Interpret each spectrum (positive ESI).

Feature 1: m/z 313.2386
> 127.0386/100 "C6H7O3+"
> 183.1014/29 "C10H15O3+"
> 99.0436/27 "C5H7O2+"
> 128.0409/7
> 201.1104/5 "C10H17O4+"
> 145.0492/3
What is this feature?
C18H33O4+; most likely C18H32O4 as [M+H]+. No structure assigned. tR 8.9 min.

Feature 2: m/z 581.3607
> 313.1755/100
> 295.1683/38 "C20H23O2+"
> 237.1252/21
> 277.1573/20
> 225.1263/15 "C16H17O+"
> 267.1785/13 "C12H27O6+"
> 279.1693/12 "C15H23N2O3+"
> 219.1407/11
> 357.1885/10
> 89.0606/8
> 296.1771/7
> 261.1804/7 "C12H25N2O4+"
> 399.3331/7
> 314.1778/7
> 268.1724/7 "C11H26NO6+"
> 541.3748/7
> 283.1521/6 "C15H23O5+"
> 579.2626/6
> 107.0499/6 "C7H7O+"
> 443.3716/6 "C33H47+"
> 214.1267/6
> 243.0992/6
> 95.0509/6
> 283.2458/6
> 354.1998/6
> 175.1486/6 "C13H19+"
> 197.1293/6 "C10H17N2O2+"
> 208.1419/6
What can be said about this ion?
Composition C34H49N2O6+; not identified further. Another ion of the same compound would help confirm this. tR 8.9 min.

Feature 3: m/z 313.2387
> 127.0387/100 "C6H7O3+"
> 183.1012/31 "C10H15O3+"
> 99.0432/31 "C5H7O2+"
> 128.0423/8
> 201.1118/7 "C10H17O4+"
> 184.1060/4
What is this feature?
C18H33O4+; most likely C18H32O4 as [M+H]+. No structure assigned. tR 8.9 min.

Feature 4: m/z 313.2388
> 127.0388/100 "C6H7O3+"
> 183.1017/29 "C10H15O3+"
> 99.0434/27 "C5H7O2+"
> 201.1118/7 "C10H17O4+"
> 128.0418/6
Which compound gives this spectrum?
C18H33O4+; most likely C18H32O4 as [M+H]+. No structure assigned. tR 8.8 min.

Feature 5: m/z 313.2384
> 127.0387/100 "C6H7O3+"
> 183.1011/33 "C10H15O3+"
> 99.0427/31 "C5H7O2+"
> 128.0420/8
> 201.1108/4 "C10H17O4+"
> 184.1067/3
Identity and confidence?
C18H33O4+; most likely C18H32O4 as [M+H]+. No structure assigned. tR 8.9 min.

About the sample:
Organism or sample type: Euphorbia weberbaueri
Mass spectrometer: Maxis II q-TOF
Preparation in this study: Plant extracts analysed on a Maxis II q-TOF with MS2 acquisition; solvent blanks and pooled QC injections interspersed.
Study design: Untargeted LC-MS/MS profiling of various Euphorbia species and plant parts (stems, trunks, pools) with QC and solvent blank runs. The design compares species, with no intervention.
Dataset: Various plant parts
Repository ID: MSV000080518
